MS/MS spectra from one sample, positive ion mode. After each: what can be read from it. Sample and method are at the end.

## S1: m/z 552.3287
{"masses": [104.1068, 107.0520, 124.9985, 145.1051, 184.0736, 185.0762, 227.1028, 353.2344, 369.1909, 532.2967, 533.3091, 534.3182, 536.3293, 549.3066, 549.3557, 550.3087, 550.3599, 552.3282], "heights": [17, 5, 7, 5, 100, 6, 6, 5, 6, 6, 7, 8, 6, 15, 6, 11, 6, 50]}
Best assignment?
Composition C26H51NO9P+; not identified further. tR 4.5 min.
Assigned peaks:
104.1068: C5H14NO+
184.0736: C5H15NO4P+
227.1028: C8H20O5P+
534.3182: C26H49NO8P+ (H2O lost)
552.3282: C26H51NO9P+ (precursor)

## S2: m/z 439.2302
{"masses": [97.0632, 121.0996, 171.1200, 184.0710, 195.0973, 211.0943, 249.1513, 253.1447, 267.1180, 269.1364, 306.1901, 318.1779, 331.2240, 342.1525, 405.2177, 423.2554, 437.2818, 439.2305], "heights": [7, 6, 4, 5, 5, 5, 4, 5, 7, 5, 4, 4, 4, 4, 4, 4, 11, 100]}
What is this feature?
No confident match or formula. tR 4.9 min.

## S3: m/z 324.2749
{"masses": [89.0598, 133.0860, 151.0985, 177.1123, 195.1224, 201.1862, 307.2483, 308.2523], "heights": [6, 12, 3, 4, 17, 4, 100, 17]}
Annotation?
Ion C16H38NO5+, likely [M+NH4]+ of C16H34O5; structure open. Class: Organooxygen compounds. tR 5.4 min.
Assigned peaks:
89.0598: C4H9O2+
133.0860: C6H13O3+
177.1123: C8H17O4+
195.1224: C8H19O5+
307.2483: C16H35O5+ (NH3 lost)
Ranked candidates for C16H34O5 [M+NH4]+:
CCCCCCCCOCCOCCOCCOCCO, p=47%
2-[2-[2-[2-(6-methylheptoxy)ethoxy]ethoxy]ethoxy]ethanol, CC(C)CCCCCOCCOCCOCCOCCO, p=11%
2-[2-[2-[2-(5-methylheptoxy)ethoxy]ethoxy]ethoxy]ethanol, CCC(C)CCCCOCCOCCOCCOCCO, p=9%
2-[2-[2-[2-(3-methylheptoxy)ethoxy]ethoxy]ethoxy]ethanol, CCCCC(C)CCOCCOCCOCCOCCO, p=6%
none of these, p=27%

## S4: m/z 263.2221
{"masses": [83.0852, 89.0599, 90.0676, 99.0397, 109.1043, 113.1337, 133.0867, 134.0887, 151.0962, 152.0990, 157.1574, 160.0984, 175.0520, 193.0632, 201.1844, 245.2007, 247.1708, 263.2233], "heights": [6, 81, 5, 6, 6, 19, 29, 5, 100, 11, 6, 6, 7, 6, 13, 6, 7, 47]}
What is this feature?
Ion C14H31O4+, likely [M+H]+ of C14H30O4; structure open. Class: Organooxygen compounds. tR 5.4 min.
Assigned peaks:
83.0852: C6H11+
151.0962: C6H15O4+
201.1844: C12H25O2+ (C2H6O2 lost)
263.2233: C14H31O4+ (precursor)
Ranked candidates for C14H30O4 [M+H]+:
2-[2-(2-octoxyethoxy)ethoxy]ethanol, CCCCCCCCOCCOCCOCCO, p=50%
2-[2-[2-(2-ethylhexoxy)ethoxy]ethoxy]ethanol, CCCCC(CC)COCCOCCOCCO, p=4%
none of these, p=46%

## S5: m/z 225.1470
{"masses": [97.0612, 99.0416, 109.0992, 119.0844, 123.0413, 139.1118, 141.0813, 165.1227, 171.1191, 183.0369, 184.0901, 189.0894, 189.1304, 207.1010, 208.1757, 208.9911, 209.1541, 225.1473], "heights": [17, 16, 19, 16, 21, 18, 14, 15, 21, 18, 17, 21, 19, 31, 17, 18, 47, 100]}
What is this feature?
Unknown. tR 5.3 min.

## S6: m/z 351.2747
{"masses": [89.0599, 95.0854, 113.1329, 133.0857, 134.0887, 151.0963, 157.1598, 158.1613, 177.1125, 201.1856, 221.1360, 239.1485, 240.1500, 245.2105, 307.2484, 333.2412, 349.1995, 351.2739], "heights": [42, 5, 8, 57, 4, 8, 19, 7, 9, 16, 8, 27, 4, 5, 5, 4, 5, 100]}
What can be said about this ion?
Ion C18H39O6+, likely [M+H]+ of C18H38O6; structure open. Class: Organooxygen compounds. tR 5.4 min.
Assigned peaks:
89.0599: C4H9O2+
95.0854: C7H11+
113.1329: C8H17+
133.0857: C6H13O3+
151.0963: C6H15O4+
177.1125: C8H17O4+
201.1856: C12H25O2+
239.1485: C10H23O6+
245.2105: C14H29O3+
307.2484: C16H35O5+ (C2H4O lost)
351.2739: C18H39O6+ (precursor)
Ranked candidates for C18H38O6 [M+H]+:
3,6,9,12,15-Pentaoxatricosan-1-ol, CCCCCCCCOCCOCCOCCOCCOCCO, p=27%
none of these, p=73%

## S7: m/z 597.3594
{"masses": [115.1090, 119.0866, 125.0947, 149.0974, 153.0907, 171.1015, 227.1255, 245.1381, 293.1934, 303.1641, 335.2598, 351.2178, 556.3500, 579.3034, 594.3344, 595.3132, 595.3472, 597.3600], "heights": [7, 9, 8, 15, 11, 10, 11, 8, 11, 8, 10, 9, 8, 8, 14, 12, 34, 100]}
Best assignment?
Not annotated. tR 5.2 min.

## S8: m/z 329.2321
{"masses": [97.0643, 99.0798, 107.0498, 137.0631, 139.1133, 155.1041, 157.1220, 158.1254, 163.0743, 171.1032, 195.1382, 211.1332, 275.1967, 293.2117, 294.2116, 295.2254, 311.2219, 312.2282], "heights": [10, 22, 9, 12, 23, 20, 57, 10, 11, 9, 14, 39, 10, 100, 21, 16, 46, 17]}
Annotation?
Composition C18H33O5+; not identified further. tR 4.7 min.
Assigned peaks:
97.0643: C6H9O+
99.0798: C6H11O+
107.0498: C7H7O+
157.1220: C9H17O2+
163.0743: C10H11O2+
195.1382: C12H19O2+
211.1332: C12H19O3+
293.2117: C18H29O3+ (2 H2O lost)
311.2219: C18H31O4+ (H2O lost)

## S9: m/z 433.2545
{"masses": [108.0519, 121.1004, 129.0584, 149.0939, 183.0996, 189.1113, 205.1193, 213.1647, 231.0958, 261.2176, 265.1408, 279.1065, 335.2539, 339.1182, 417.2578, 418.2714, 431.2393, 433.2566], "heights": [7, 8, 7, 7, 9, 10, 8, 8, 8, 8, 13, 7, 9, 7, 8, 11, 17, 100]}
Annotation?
Not annotated. tR 5.1 min.

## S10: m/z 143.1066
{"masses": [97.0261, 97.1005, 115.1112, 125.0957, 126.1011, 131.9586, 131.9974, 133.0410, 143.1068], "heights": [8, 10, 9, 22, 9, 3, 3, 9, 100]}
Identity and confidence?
Ion C8H15O2+, likely [M+H]+ of C8H14O2; structure open. tR 4.8 min.
Assigned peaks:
97.1005: C7H13+ (CH2O2 lost)
115.1112: C7H15O+ (CO lost)
125.0957: C8H13O+ (H2O lost)
143.1068: C8H15O2+ (precursor)
Ranked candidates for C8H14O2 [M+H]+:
CCCC1CCCC(=O)O1, p=13%
gamma-Octanolactone, CCCCC1CCC(=O)O1, p=4%
3,4-dimethyl-5-oxohexanal, CC(=O)C(C)C(C)CC=O, p=3%
none of these, p=80%

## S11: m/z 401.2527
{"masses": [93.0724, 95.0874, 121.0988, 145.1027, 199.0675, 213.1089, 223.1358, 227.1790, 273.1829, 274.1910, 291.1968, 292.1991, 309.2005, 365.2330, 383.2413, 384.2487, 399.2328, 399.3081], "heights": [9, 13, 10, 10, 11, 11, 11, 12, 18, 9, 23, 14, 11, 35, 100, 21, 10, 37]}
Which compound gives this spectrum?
Composition C21H37O7+; not identified further. tR 4.8 min.
Assigned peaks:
291.1968: C18H27O3+
365.2330: C21H33O5+ (2 H2O lost)
383.2413: C21H35O6+ (H2O lost)
384.2487: C21H36O6+•

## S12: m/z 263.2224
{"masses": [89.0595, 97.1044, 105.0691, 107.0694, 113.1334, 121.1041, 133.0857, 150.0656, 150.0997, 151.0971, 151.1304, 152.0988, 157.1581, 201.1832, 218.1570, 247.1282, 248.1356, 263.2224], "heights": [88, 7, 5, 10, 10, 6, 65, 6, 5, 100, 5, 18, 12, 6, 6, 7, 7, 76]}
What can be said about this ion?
Ion C14H31O4+, likely [M+H]+ of C14H30O4; structure open. Class: Organooxygen compounds. tR 5.4 min.
Assigned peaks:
105.0691: C8H9+
107.0694: C4H11O3+
113.1334: C8H17+
151.0971: C6H15O4+
157.1581: C10H21O+
263.2224: C14H31O4+ (precursor)
Ranked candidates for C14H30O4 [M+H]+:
2-[2-(2-octoxyethoxy)ethoxy]ethanol, CCCCCCCCOCCOCCOCCO, p=50%
2-[2-[2-(2-ethylhexoxy)ethoxy]ethoxy]ethanol, CCCCC(CC)COCCOCCOCCO, p=4%
none of these, p=46%

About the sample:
Listed for the study as a whole: Homo sapiens, environmental samples
Acquired on: maXis
Preparation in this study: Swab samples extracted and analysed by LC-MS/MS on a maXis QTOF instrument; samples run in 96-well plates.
Material: house floor surface
Project: Amazon skin and environmental samples
Repository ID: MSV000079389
